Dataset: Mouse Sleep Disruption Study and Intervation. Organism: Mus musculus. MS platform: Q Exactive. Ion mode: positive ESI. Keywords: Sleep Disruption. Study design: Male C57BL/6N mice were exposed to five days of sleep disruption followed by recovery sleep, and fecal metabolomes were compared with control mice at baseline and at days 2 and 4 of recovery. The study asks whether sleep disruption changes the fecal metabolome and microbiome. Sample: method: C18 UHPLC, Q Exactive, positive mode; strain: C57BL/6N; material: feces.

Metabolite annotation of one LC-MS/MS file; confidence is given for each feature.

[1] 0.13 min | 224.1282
224.1283 100 C12H18NO3+ (precursor)
165.0547 42 C9H9O3+ loss of C3H9N
93.0700 28 C7H9+ loss of C5H9NO3
155.9746 27
200.9722 21
121.0647 19 C8H9O+ loss of C4H9NO2
177.9565 16
58.0656 14 C3H8N+ loss of C9H10O3
141.9588 10
113.9636 10
79.0543 9 C6H7+ loss of C6H11NO3
60.0811 8 C3H10N+ loss of C9H8O3
156.9821 7
159.9690 6
166.0579 6
137.9639 6
91.0542 5 C7H7+ loss of C5H11NO3
174.9930 5
119.0487 4 C8H7O+ loss of C4H11NO2
94.0731 3
159.9466 3
201.9730 2
176.9800 2
182.9607 2
120.0524 2
114.9483 2
199.9961 1
123.0799 1
ID: Ion formula C12H18NO3+; adduct and structure open.

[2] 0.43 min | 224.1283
224.1282 100 C12H18NO3+ (precursor)
165.0547 77 C9H9O3+ loss of C3H9N
60.0813 67 C3H10N+ loss of C9H8O3
123.0441 29 C7H7O2+ loss of C5H11NO
147.0440 17 C9H7O2+ loss of C3H11NO
93.0699 17 C7H9+ loss of C5H9NO3
84.0809 16 C5H10N+ loss of C7H8O3
129.1021 16
121.0648 14 C8H9O+ loss of C4H9NO2
119.0491 14 C8H7O+ loss of C4H11NO2
86.0965 13 C5H12N+ loss of C7H6O3
166.0582 8
58.0656 8 C3H8N+ loss of C9H10O3
200.9726 7
155.9746 7
164.0708 6 C9H10NO2+ loss of C3H8O
70.0654 6 C4H8N+ loss of C8H10O3
79.0544 5 C6H7+ loss of C6H11NO3
178.0724 5
177.9564 5
84.0446 4 C4H6NO+ loss of C8H12O2
69.0702 4 C5H9+ loss of C7H9NO3
95.0493 4 C6H7O+ loss of C6H11NO2
136.0756 4 C8H10NO+ loss of C4H8O2
74.0602 3
177.0742 3
61.0845 3
180.1020 3
161.0266 3
156.9826 3
117.0003 3
201.0178 3
113.9637 2
162.0546 2
143.1179 2
82.0653 2
ID: Ion formula C12H18NO3+; adduct and structure open.

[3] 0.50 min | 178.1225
178.1226 100 C11H16NO+ (precursor)
119.0491 45 C8H7O+ loss of C3H9N
58.0656 20 C3H8N+ loss of C8H8O
91.0542 11 C7H7+ loss of C4H9NO
160.0758 10
120.0525 5
86.0965 5 C5H12N+ loss of C6H4O
84.0808 4 C5H10N+ loss of C6H6O
128.9507 4
70.0654 3 C4H8N+ loss of C7H8O
146.9613 2
59.0734 2
161.0800 2
118.0323 1
135.9454 1
155.9745 1
ID: Ion formula C11H16NO+; adduct and structure open. Class: Benzene and substituted derivatives.
Possible structures for C11H16NO [M]+ (probability): (2-formylphenyl)methyl-trimethylazanium, C[N+](C)(C)Cc1ccccc1C=O, p=28% | (3-formylphenyl)methyl-trimethylazanium, C[N+](C)(C)Cc1cccc(C=O)c1, p=22% | trimethyl(phenacyl)azanium, C[N+](C)(C)CC(=O)c1ccccc1, p=10% | not listed, p=40%

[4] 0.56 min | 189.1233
86.0965 100 C5H12N+ loss of C3H5NO3
143.1179 72 C7H15N2O+ loss of CH2O2
132.1019 52 C6H14NO2+ loss of C2H3NO
75.0555 24 C2H7N2O+ loss of C6H10O2
144.1216 6
87.0998 6
69.0702 4
133.1053 4
189.1233 3 C8H17N2O3+ (precursor)
ID: Ion C8H17N2O3+, likely [M+H]+ of C8H16N2O3; structure open. Class: Carboxylic acids and derivatives.
Possible structures for C8H16N2O3 [M+H]+ (probability): Gly-Ile, CCC(C)C(NC(=O)CN)C(=O)O, p=15% | Gly-Leu, CC(C)CC(NC(=O)CN)C(=O)O, p=12% | not listed, p=73%

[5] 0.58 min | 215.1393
116.0706 100 C5H10NO2+ loss of C5H9NO
72.0811 50 C4H10N+ valine immonium
70.0654 11 C4H8N+ pyrrolinium (proline/pyrrolidine immonium)
215.1415 9 C10H19N2O3+ (precursor)
117.0741 6
86.0966 4 C5H12N+ loss of C5H7NO3
ID: Putatively Valylproline (C10H18N2O3, [M+H]+): CC(C)C(N)C(=O)N1CCCC1C(=O)O. Compound class: Carboxylic acids and derivatives.

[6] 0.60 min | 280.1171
72.0811 100 C4H10N+
182.0812 16 C9H12NO3+ loss of C5H6O2
136.0757 12 C8H10NO+ loss of C6H8O4
123.0791 11
169.0584 9
234.1123 9 C13H16NO3+ loss of CH2O2
120.0807 8 C8H10N+ loss of C6H8O5
165.0547 6 C9H9O3+ loss of C5H9NO2
55.0547 5 C4H7+
84.0809 5 C5H10N+ loss of C9H8O5
262.1072 5 C14H16NO4+ loss of H2O
73.0843 5
280.1163 4 C14H18NO5+ (precursor)
122.0713 4
86.0965 4 C5H12N+ loss of C9H6O5
151.0478 4
166.0724 3
152.0318 3
132.0807 3
164.0930 3
ID: Ion formula C14H18NO5+; adduct and structure open. Class: Carboxylic acids and derivatives. Possibly formed in the source.

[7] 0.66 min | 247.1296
86.0965 100 C5H12N+ loss of C5H7NO5
132.1018 79 C6H14NO2+ loss of C4H5NO3
201.1232 55 C9H17N2O3+ loss of CH2O2
88.0393 52 C3H6NO2+ loss of C7H13NO3
166.0863 33 C9H12NO2+ loss of CH7NO3
141.1021 30 C7H13N2O+ loss of C3H6O4
212.0917 25 C10H14NO4+ loss of H2O + NH3
187.1076 21 C8H15N2O3+ loss of C2H4O2
116.0705 17 C5H10NO2+ loss of C5H9NO3
247.1294 13 C10H19N2O5+ (precursor)
183.1128 12 C9H15N2O2+ loss of CH2O2 + H2O
104.0528 11
229.1180 9 C10H17N2O4+ loss of H2O
110.0235 8 C5H4NO2+ loss of C5H15NO3
69.0702 7 C5H9+ loss of C5H10N2O5
133.1052 7
87.0997 7
156.1020 6 C8H14NO2+ loss of C2H5NO3
84.0809 6 C5H10N+ loss of C5H9NO5
202.1270 6
70.0654 5 C4H8N+ loss of C6H11NO5
184.0972 5 C9H14NO3+ loss of CH5NO2
56.0499 5 C3H6N+ loss of C7H13NO5
87.0553 4 C3H7N2O+ loss of C7H12O4
113.1070 4 C6H13N2+ loss of C4H6O5
167.0897 4
98.0236 4 C4H4NO2+ loss of C6H15NO3
115.0502 3 C4H7N2O2+ loss of C6H12O3
129.1022 3 C6H13N2O+ loss of C4H6O4
70.0291 3 C3H4NO+ loss of C7H15NO4
169.0975 3 C8H13N2O2+ loss of C2H6O3
ID: Level 2: aspartylleucine | C10H18N2O5 | [M+H]+ | CC(C)CC(NC(=O)C(N)CC(=O)O)C(=O)O A positional isomer or stereoisomer could give the same spectrum. Belongs to Carboxylic acids and derivatives.

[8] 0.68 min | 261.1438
197.1283 100 C10H17N2O2+ loss of CH2O2 + H2O
132.1018 94 C6H14NO2+ loss of C5H7NO3
86.0965 91 C5H12N+ loss of C6H9NO5
243.1336 70 C11H19N2O4+ loss of H2O
84.0445 66 C4H6NO+ loss of C7H15NO4
102.0549 18 C4H8NO2+ loss of C7H13NO3
198.1316 12
129.0658 11 C5H9N2O2+ loss of C6H12O3
244.1368 10
225.1234 9 C11H17N2O3+ loss of 2 H2O
141.0657 8 C6H9N2O2+ loss of C5H12O3
133.1054 6
242.1496 6
87.0997 5
101.0710 5 C4H9N2O+ loss of C7H12O4
143.1178 5 C7H15N2O+ loss of C4H6O4
ID: Ion C11H21N2O5+, likely [M+H]+ of C11H20N2O5; structure open. Class: Carboxylic acids and derivatives.
Possible structures for C11H20N2O5 [M+H]+ (probability): glutamylisoleucine, CCC(C)C(NC(=O)C(N)CCC(=O)O)C(=O)O, p=43% | Glu-Leu, CC(C)CC(NC(=O)C(N)CCC(=O)O)C(=O)O, p=3% | gamma-Glu-Ile, CCC(C)C(NC(=O)CCC(N)C(=O)O)C(=O)O, p=3% | not listed, p=51%

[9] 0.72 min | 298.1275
280.1175 100 C14H18NO5+ loss of H2O
234.1124 87 C13H16NO3+ loss of CH2O2 + H2O
262.1071 45 C14H16NO4+ loss of 2 H2O
120.0808 42 C8H10N+ loss of C6H10O6
131.0578 19
281.1204 17
132.0808 16 C9H10N+ loss of C5H10O6
235.1162 13
252.1224 13 C13H18NO4+ loss of CH2O2
144.0808 11 C10H10N+ loss of C4H10O6
166.0862 10 C9H12NO2+ loss of C5H8O4
216.1022 10 C13H14NO2+ loss of CH6O4
156.0812 9 C11H10N+ loss of C3H10O6
198.0922 8 C13H12NO+ loss of CH8O5
91.0542 8 C7H7+
84.0807 7
178.0862 7 C10H12NO2+ loss of C4H8O4
263.1095 6
87.0317 6
130.0651 6 C9H8N+ loss of C5H12O6
85.0285 6 C4H5O2+
86.0965 5
244.0963 5 C14H14NO3+ loss of 3 H2O
162.0911 4 C10H12NO+ loss of C4H8O5
115.0388 4
70.0654 3
122.0710 3
ID: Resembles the [M+H]+ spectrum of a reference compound (O=CC(NC(Cc1ccccc1)C(=O)O)C(O)C(O)C(O)CO, m/z 328.1391); the precursor differs by -CH2O. Formula C14H19NO6, [M+H]+. Treat the relationship as a lead only.

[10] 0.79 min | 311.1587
86.0965 100 C5H12N+
198.0759 18 C9H12NO4+ loss of C6H11NO
70.0655 17 C4H8N+
199.0677 11
116.0707 8 C5H10NO2+ loss of C10H13NO3
152.0708 8 C8H10NO2+ loss of C7H13NO3
84.0809 8 C5H10N+
213.1235 8
87.0999 8
156.0767 7
72.0811 7 C4H10N+
169.1332 4
152.0575 3
120.0814 3 C8H10N+ loss of C7H13NO5
197.1290 3
60.0449 3 C2H6NO+
110.0713 3
71.0861 3
ID: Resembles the [M+H]+ spectrum of H-Leu-Phe-OH (CC(C)CC(N)C(=O)NC(Cc1ccccc1)C(=O)O, m/z 279.1703); the precursor differs by +O2. Formula C15H22N2O5, [M+H]+. Treat the relationship as a lead only.

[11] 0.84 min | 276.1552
86.0965 100 C5H12N+ loss of C6H10N2O5
132.1019 70 C6H14NO2+ loss of C5H8N2O3
189.1234 51 C8H17N2O3+ loss of C3H5NO2
145.0608 47 C5H9N2O3+ loss of C6H13NO2
60.0449 46 C2H6NO+
117.0659 39 C4H9N2O2+ loss of C7H13NO3
143.1181 30 C7H15N2O+ loss of C4H7NO4
84.0809 14 C5H10N+ loss of C6H12N2O5
72.0812 10 C4H10N+
129.1024 10 C6H13N2O+ loss of C5H9NO4
231.1142 10
120.0806 9 C8H10N+ loss of C3H12N2O5
70.0654 7 C4H8N+
130.1057 7
133.1055 6
276.1552 6 C11H22N3O5+ (precursor)
185.1075 5
110.0712 5 C5H8N3+ loss of C6H14O5
235.1693 5
84.0446 5 C4H6NO+ loss of C7H16N2O4
89.0710 3
87.0998 3
ID: Ion C11H22N3O5+, likely [M+H]+ of C11H21N3O5; structure open. Class: Carboxylic acids and derivatives.
Possible structures for C11H21N3O5 [M+H]+ (probability): Ser-Gly-Leu, CC(C)CC(NC(=O)CNC(=O)C(N)CO)C(=O)O, p=45% | Ser-Gly-Ile, CCC(C)C(NC(=O)CNC(=O)C(N)CO)C(=O)O, p=5% | not listed, p=50%

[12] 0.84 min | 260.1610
101.0710 100 C4H9N2O+ loss of C7H13NO3
86.0965 90 C5H12N+ loss of C6H10N2O4
132.1019 84 C6H14NO2+ loss of C5H8N2O2
129.0658 54 C5H9N2O2+ loss of C6H13NO2
84.0809 19 C5H10N+ loss of C6H12N2O4
130.0861 17 C6H12NO2+ loss of C5H10N2O2
102.0548 9 C4H8NO2+ loss of C7H14N2O2
197.1283 9 C10H17N2O2+ loss of CH5NO2
243.1335 7 C11H19N2O4+ loss of NH3
129.1020 6 C6H13N2O+ loss of C5H9NO3
203.1389 6 C9H19N2O3+ loss of C2H3NO
102.0741 6
133.1055 6
84.0444 5 C4H6NO+ loss of C7H16N2O3
189.1231 5 C8H17N2O3+ loss of C3H5NO
143.1177 4 C7H15N2O+ loss of C4H7NO3
87.0997 4
242.1495 4
72.0811 4
196.1693 3
172.9426 3
57.0704 3
128.9507 3
70.0654 3
130.0694 3
ID: Ion C11H22N3O4+, likely [M+H]+ of C11H21N3O4; structure open. Class: Carboxylic acids and derivatives.

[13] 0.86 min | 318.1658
159.0765 100 C6H11N2O3+ loss of C7H13NO3
86.0965 71 C5H12N+
141.0658 71 C6H9N2O2+ loss of C7H15NO4
132.1019 55 C6H14NO2+ loss of C7H10N2O4
187.0715 52 C7H11N2O4+ loss of C6H13NO2
173.1286 48 C8H17N2O2+ loss of C5H7NO4
102.0550 22 C4H8NO2+
124.0395 20 C6H6NO2+ loss of C7H18N2O4
201.1232 16 C9H17N2O3+ loss of C4H7NO3
84.0447 16 C4H6NO+
72.0811 16 C4H10N+
172.0396 14 C10H6NO2+ loss of C3H18N2O4
186.0875 13 C7H12N3O3+ loss of C6H12O3
143.1178 12 C7H15N2O+ loss of C6H9NO5
189.1240 9 C8H17N2O3+ loss of C5H7NO3
129.1024 9 C6H13N2O+ loss of C7H11NO5
101.0710 8 C4H9N2O+
96.0442 7 C5H6NO+
254.1499 7 C12H20N3O3+ loss of CH2O2 + H2O
243.1337 7 C11H19N2O4+ loss of C2H5NO2
169.0605 6 C7H9N2O3+ loss of C6H15NO3
84.0809 6 C5H10N+
74.0602 5 C3H8NO+
174.1319 5
142.0692 5
203.1388 5 C9H19N2O3+ loss of C4H5NO3
88.0395 5 C3H6NO2+
116.0709 5 C5H10NO2+
ID: Ion C13H24N3O6+, likely [M+H]+ of C13H23N3O6; structure open.

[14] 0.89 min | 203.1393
132.1019 100 C6H14NO2+ loss of C3H5NO
72.0811 67 C4H10N+ loss of C5H9NO3
126.0549 37 C6H8NO2+ loss of C3H11NO
60.0449 31 C2H6NO+ loss of C7H13NO2
84.9597 30
138.0550 28
86.0965 21 C5H12N+ loss of C4H7NO3
143.1181 20 C7H15N2O+ loss of C2H4O2
84.0446 17 C4H6NO+ loss of C5H13NO2
144.0657 16 C6H10NO3+ loss of C3H9N
163.0349 14
186.1122 14 C9H16NO3+ loss of NH3
56.9653 12
139.9819 11
181.0445 10
168.1020 8 C9H14NO2+ loss of H2O + NH3
96.0443 8 C5H6NO+ loss of C4H13NO2
128.9510 7
69.0702 5 C5H9+ loss of C4H10N2O3
130.9665 5
133.1053 5
84.0809 5 C5H10N+ loss of C4H9NO3
102.9700 4
161.0390 4
100.0393 4 C4H6NO2+ loss of C5H13NO
184.1340 4
114.0552 4
148.9768 4
85.0283 3
129.0225 3
203.1390 3 C9H19N2O3+ (precursor)
70.0654 3
95.0858 3
98.0602 3
116.0708 3
ID: Ion C9H19N2O3+, likely [M+H]+ of C9H18N2O3; structure open. Class: Carboxylic acids and derivatives.

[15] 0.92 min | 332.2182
86.0965 100 C5H12N+
72.0811 45 C4H10N+
185.1650 40 C10H21N2O+ loss of C5H9NO4
213.1599 16 C11H21N2O2+ loss of C4H9NO3
149.0598 16 C9H9O2+ loss of C6H21N3O3
199.1804 15 C11H23N2O+ loss of C4H7NO4
186.1238 14 C8H16N3O2+ loss of C7H14O3
89.0711 12 C3H9N2O+
200.1038 9 C8H14N3O3+ loss of C7H16O2
183.0768 8
84.0809 7 C5H10N+
87.0999 7
84.0446 5 C4H6NO+
186.1679 5
132.1018 5 C6H14NO2+
227.1755 5 C12H23N2O2+ loss of C3H7NO3
128.0707 5 C6H10NO2+
70.0655 4 C4H8N+
215.1397 4 C10H19N2O3+ loss of C5H11NO2
219.1340 4
202.0861 4
120.0654 4
129.1023 4
154.0974 4
141.1024 3
ID: Ion C15H30N3O5+, likely [M+H]+ of C15H29N3O5; structure open.
Possible structures for C15H29N3O5 [M+H]+ (probability): Leu-Val-Thr, CC(C)CC(N)C(=O)NC(C(=O)NC(C(=O)O)C(C)O)C(C)C, p=9% | Ile-Val-Thr, CCC(C)C(N)C(=O)NC(C(=O)NC(C(=O)O)C(C)O)C(C)C, p=3% | not listed, p=88%

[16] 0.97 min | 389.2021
86.0965 100 C5H12N+
84.0445 76 C4H6NO+
132.1019 68 C6H14NO2+
240.0981 51 C10H14N3O4+ loss of C6H15NO3
212.1027 44 C9H14N3O3+ loss of C7H15NO4
129.0659 43 C5H9N2O2+
371.1929 28 C16H27N4O6+ loss of H2O
243.1332 27 C11H19N2O4+ loss of C5H10N2O3
102.0549 21 C4H8NO2+
195.0765 21 C9H11N2O3+ loss of C7H18N2O4
197.1282 18 C10H17N2O2+ loss of C6H12N2O5
258.1078 17 C10H16N3O5+ loss of C6H13NO2
83.0606 17 C4H7N2+
241.0818 16 C10H13N2O5+ loss of C6H16N2O2
70.0654 15 C4H8N+
129.1021 14 C6H13N2O+
72.0811 14 C4H10N+
201.1229 12 C9H17N2O3+ loss of C7H12N2O4
101.0709 12 C4H9N2O+
213.0873 10 C9H13N2O4+ loss of C7H16N2O3
84.0809 9 C5H10N+
354.1658 6 C16H24N3O6+ loss of H2O + NH3
167.0810 5 C8H11N2O2+
170.0606 4 C11H8NO+
186.0864 4 C7H12N3O3+
140.0682 4
230.1142 4
372.1976 4
185.1649 4
241.1032 4
110.0710 3
147.0766 3
116.0705 3
213.1064 3
ID: Ion C16H29N4O7+, likely [M+H]+ of C16H28N4O7; structure open. Class: Carboxylic acids and derivatives.
Possible structures for C16H28N4O7 [M+H]+ (probability): Gln-Glu-Leu, CC(C)CC(NC(=O)C(CCC(=O)O)NC(=O)C(N)CCC(N)=O)C(=O)O, p=34% | Gln-Glu-Ile, CCC(C)C(NC(=O)C(CCC(=O)O)NC(=O)C(N)CCC(N)=O)C(=O)O, p=9% | Glu-Gln-Leu, CC(C)CC(NC(=O)C(CCC(N)=O)NC(=O)C(N)CCC(=O)O)C(=O)O, p=8% | not listed, p=49%

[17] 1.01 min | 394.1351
179.0339 100 C9H7O4+
196.0600 89 C9H10NO4+ loss of C6H14O7
182.0449 88 C8H8NO4+
178.0501 87 C9H8NO3+
316.1024 55 C13H18NO8+ loss of C2H6O3
238.0711 50
358.1134 45 C15H20NO9+ loss of 2 H2O
150.0551 41 C8H8NO2+
151.0392 37 C8H7O3+
298.0924 32 C13H16NO7+ loss of C2H8O4
136.0392 29 C7H6NO2+
134.0600 29 C8H8NO+
86.0964 27 C5H12N+
256.0805 26 C11H14NO6+ loss of C4H10O5
376.1253 26 C15H22NO10+ loss of H2O
60.0449 23 C2H6NO+
70.0654 22 C4H8N+
72.0810 21 C4H10N+
120.0809 18 C8H10N+
220.0605 17
84.0445 17 C4H6NO+
138.0547 16 C7H8NO2+
130.0494 14 C5H8NO3+
85.0283 14 C4H5O2+
160.0390 13 C9H6NO2+
192.0650 13 C10H10NO3+
132.0443 13 C8H6NO+
317.1049 13
168.0654 13 C8H10NO3+
122.0600 12 C7H8NO+
197.0448 11 C9H9O5+ loss of C6H15NO6
107.0489 8 C7H7O+
180.0374 8
106.0649 7 C7H8N+
84.0808 7 C5H10N+
183.0483 7
ID: Ion C15H24NO11+, likely [M+H]+ of C15H23NO11; structure open.
Possible structures for C15H23NO11 [M+H]+ (probability): CC(=O)NC1C(O)CC(O)(C(=O)O)OC1C(OC(C)=O)C(O)COC(C)=O, p=24% | CC(=O)NC1C(O)CC(O)(C(=O)O)OC1C(O)C(COC(C)=O)OC(C)=O, p=7% | CC(=O)NC(C(O)CC(=O)C(=O)O)C(O)C(OC(C)=O)C(O)COC(C)=O, p=4% | not listed, p=65%

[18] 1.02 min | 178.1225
178.1226 100 C11H16NO+ (precursor)
119.0491 46 C8H7O+ loss of C3H9N
58.0656 20 C3H8N+ loss of C8H8O
91.0542 12 C7H7+ loss of C4H9NO
128.9507 6
120.0525 4
146.9613 3
135.9453 2
55.9349 2
155.9745 2
120.0808 2
59.0734 2
153.9559 2
ID: Ion formula C11H16NO+; adduct and structure open. Possibly formed in the source.
